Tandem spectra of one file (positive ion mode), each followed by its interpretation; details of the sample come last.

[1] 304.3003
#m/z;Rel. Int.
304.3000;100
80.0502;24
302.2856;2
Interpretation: [M]+ of C21H38N: Cetylpyridinium, CCCCCCCCCCCCCCCC[n+]1ccccc1, or an isomer much like it. Retention time: 12.0 min.
Chance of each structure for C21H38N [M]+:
- Cetylpyridinium, CCCCCCCCCCCCCCCC[n+]1ccccc1 (0.91)
- none of these (0.09)

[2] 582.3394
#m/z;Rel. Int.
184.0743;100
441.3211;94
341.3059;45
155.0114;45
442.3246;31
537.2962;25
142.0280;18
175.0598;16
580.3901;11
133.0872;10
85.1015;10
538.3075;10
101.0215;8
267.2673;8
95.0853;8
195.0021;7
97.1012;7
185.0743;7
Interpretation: The ion is C27H53NO10P+. Retention time: 7.1 min.

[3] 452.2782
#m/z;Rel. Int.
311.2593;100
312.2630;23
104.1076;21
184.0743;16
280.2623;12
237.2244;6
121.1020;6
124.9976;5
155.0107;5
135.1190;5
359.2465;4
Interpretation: Fragments: 311.2593 C19H35O3+, 155.0107 C3H8O5P+, 121.1020 C9H13+, 104.1076 C5H14NO+. The ion is C21H43NO7P+. Class: Glycerophospholipids. Retention time: 6.0 min.

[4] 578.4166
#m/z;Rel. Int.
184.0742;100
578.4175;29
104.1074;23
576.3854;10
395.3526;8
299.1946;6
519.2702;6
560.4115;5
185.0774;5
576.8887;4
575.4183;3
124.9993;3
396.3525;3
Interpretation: Assigned ions: 560.4115 C30H59NO6P+, 395.3526 C25H47O3+, 104.1074 C5H14NO+. [M+H]+ of LPC 22:1, C30H60NO7P (rule-based lipid annotation). Double-bond position and branching are not determined. Retention time: 7.8 min.

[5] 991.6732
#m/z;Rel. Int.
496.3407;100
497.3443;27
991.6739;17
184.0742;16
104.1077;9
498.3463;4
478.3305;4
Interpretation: Fragment formulas: 496.3407 C24H51NO7P+, 478.3305 C24H49NO6P+, 104.1077 C5H14NO+. The ion is C48H101N2O14P2+. Class: Glycerophospholipids. Retention time: 6.4 min.

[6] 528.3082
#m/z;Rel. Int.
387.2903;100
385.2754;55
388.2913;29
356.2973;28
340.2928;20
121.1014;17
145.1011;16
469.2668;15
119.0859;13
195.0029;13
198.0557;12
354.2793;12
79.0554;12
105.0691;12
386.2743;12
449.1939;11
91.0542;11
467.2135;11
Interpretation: The ion is C27H47NO7P+. Retention time: 6.4 min.

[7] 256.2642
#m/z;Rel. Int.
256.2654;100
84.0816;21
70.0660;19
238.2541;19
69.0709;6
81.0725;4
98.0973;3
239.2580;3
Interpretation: Fragment formulas: 238.2541 C16H32N+, 84.0816 C5H10N+, 70.0660 C4H8N+, 69.0709 C5H9+. C16H34NO+; most likely C16H33NO as [M+H]+. No structure assigned. Retention time: 8.7 min.

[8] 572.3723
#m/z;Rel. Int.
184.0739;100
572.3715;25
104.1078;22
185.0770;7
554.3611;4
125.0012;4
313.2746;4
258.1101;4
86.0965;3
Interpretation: Fragment formulas: 554.3611 C30H53NO6P+, 125.0012 C2H6O4P+, 104.1078 C5H14NO+. lysophosphatidylcholine; LPC 22:4; C30H54NO7P; [M+H]+. Retention time: 6.7 min.

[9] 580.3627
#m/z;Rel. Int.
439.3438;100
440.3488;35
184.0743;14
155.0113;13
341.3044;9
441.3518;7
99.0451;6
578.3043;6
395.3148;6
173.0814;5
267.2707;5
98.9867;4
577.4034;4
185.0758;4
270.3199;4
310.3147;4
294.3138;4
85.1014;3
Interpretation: The ion is C28H55NO9P+. Class: Glycerophospholipids. Retention time: 7.4 min.

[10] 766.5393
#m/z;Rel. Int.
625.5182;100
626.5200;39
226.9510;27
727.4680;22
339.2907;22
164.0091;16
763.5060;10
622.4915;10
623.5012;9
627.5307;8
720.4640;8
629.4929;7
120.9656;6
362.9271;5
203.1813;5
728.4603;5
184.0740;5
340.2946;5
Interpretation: Assigned ions: 629.4929 C36H70O6P+, 623.5012 C34H72O7P+, 339.2907 C21H39O3+, 203.1813 C15H23+. Level 3: PE 38:5 | C43H76NO8P | [M+H]+. Retention time: 12.1 min.

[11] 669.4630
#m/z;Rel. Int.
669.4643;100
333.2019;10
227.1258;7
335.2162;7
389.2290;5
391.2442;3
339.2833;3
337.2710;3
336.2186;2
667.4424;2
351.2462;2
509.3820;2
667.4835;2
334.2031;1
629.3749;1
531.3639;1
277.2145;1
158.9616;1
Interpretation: Not annotated. Retention time: 9.6 min.

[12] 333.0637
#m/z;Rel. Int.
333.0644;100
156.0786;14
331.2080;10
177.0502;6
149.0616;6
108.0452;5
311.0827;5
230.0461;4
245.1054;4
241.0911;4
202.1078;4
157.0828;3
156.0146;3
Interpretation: Fragments: 156.0786 C9H11NNa+, 108.0452 C6H6NO+. C12H14N4NaO4S+; most likely C12H14N4O4S as [M+Na]+. No structure assigned. Class: Benzene and substituted derivatives. Retention time: 3.8 min.
Chance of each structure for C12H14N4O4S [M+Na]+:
- Sulfadimethoxine, COc1cc(NS(=O)(=O)c2ccc(N)cc2)nc(OC)n1 (0.30)
- Sulfadoxine, COc1ncnc(NS(=O)(=O)c2ccc(N)cc2)c1OC (0.11)
- sulphamoprine, COc1cc(OC)nc(NS(=O)(=O)c2ccc(N)cc2)n1 (0.06)
- none of these (0.53)

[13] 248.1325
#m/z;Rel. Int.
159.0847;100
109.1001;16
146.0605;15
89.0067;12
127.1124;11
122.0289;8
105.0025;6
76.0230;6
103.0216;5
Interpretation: Fragment formulas: 159.0847 C8H15OS+, 127.1124 C8H15O+, 103.0216 C4H7OS+, 89.0067 C3H5OS+. The ion is C11H22NO3S+. Retention time: 3.3 min.

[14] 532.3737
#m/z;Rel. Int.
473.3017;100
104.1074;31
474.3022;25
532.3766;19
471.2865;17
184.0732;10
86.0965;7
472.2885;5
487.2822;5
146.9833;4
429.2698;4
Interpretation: The precursor loses C3H9N (trimethylamine) to 473.3017. Characteristic ions: 104.1074 choline. Lipid LPC O-18:0 (C26H56NO6P, [M+Na]+), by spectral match. Retention time: 7.2 min.

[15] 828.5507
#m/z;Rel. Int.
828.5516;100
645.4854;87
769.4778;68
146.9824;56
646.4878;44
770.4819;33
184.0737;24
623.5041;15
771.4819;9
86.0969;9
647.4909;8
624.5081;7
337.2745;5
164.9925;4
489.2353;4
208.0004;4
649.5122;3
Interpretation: Fragment formulas: 769.4778 C43H71NaO8P+, 146.9824 C2H5NaO4P+. The ion is C46H80NNaO8P+. Class: Glycerophospholipids. Retention time: 12.2 min.

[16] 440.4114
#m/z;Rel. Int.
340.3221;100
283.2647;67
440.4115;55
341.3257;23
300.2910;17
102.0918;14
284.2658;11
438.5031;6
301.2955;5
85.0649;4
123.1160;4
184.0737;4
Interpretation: Assigned ions: 340.3221 C21H42NO2+, 300.2910 C18H38NO2+, 283.2647 C18H35O2+, 102.0918 C5H12NO+. C27H54NO3+; most likely C27H53NO3 as [M+H]+. No structure assigned. Retention time: 7.2 min.
Chance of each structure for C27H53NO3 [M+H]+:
- CCCCCCCCCCCCCCCC(=O)OCCN1C(C)(C)CC(O)CC1(C)C (in silico) (0.20)
- none of these (0.80)

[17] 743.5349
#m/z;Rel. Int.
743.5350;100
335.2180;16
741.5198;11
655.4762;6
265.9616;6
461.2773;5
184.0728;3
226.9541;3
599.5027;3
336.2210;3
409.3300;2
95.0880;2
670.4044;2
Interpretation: Unassigned. Retention time: 10.6 min.

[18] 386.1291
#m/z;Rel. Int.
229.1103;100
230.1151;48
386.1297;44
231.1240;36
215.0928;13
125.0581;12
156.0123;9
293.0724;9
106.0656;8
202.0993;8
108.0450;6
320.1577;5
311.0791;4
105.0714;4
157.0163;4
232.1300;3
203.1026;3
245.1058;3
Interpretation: Main product ions: 231.1240 C12H15N4O+, 229.1103 C12H13N4O+, 215.0928 C11H11N4O+. C18H20N5O3S+; most likely C18H19N5O3S as [M+H]+. No structure assigned. Class: Benzene and substituted derivatives. Retention time: 5.3 min.
Chance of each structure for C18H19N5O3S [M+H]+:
- Nc1ccc(S(=O)(=O)Nc2nc3ccccc3nc2N2CCOCC2)cc1 (0.11)
- none of these (0.89)

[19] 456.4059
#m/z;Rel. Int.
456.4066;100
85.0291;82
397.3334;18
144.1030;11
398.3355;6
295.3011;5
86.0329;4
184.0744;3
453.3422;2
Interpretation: Peaks explained: 397.3334 C24H45O4+, 295.3011 C20H39O+, 144.1030 C7H14NO2+, 85.0291 C4H5O2+. Level 3: CAR 20:0 | C27H53NO4 | [M+H]+. Retention time: 8.1 min.

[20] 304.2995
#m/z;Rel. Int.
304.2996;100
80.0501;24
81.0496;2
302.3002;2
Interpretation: The ion is C21H38N+. Class: Pyridines and derivatives. Retention time: 11.7 min.

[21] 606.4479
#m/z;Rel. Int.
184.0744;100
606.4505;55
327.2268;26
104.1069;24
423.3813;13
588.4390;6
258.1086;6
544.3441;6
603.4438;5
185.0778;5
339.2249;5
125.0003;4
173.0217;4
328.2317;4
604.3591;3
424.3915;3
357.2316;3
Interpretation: Assigned ions: 588.4390 C32H63NO6P+, 104.1069 C5H14NO+. lysophosphatidylcholine; LPC 24:1; C32H64NO7P; [M+H]+. Retention time: 8.5 min.

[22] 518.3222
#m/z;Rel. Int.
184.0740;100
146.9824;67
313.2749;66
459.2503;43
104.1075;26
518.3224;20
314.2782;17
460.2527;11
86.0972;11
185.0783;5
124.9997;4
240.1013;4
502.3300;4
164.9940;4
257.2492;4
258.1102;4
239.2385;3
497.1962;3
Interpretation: Fragments: 459.2503 C21H41NaO7P+, 313.2749 C19H37O3+, 146.9824 C2H5NaO4P+, 104.1075 C5H14NO+, 86.0972 C5H12N+. The ion is C24H50NNaO7P+. Retention time: 6.3 min.

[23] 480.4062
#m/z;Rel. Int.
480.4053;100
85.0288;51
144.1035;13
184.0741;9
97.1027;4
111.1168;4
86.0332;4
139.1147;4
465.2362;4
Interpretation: Main product ions: 144.1035 C7H14NO2+, 111.1168 C8H15+, 85.0288 C4H5O2+. The ion is C29H54NO4+. Retention time: 7.7 min.

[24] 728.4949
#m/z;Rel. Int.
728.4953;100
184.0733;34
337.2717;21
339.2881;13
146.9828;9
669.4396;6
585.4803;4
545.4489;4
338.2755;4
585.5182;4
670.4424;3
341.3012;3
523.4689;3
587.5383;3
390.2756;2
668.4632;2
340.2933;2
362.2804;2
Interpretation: No annotation. Retention time: 9.2 min.

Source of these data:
Organism: Mus musculus
MS platform: impact
Preparation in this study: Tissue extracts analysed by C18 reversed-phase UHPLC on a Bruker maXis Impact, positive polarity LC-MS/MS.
Sample metadata: method: C18 RP-UHPLC positive maXis Impact; treatment: Trichomonas colonization; material: uterus
Tags: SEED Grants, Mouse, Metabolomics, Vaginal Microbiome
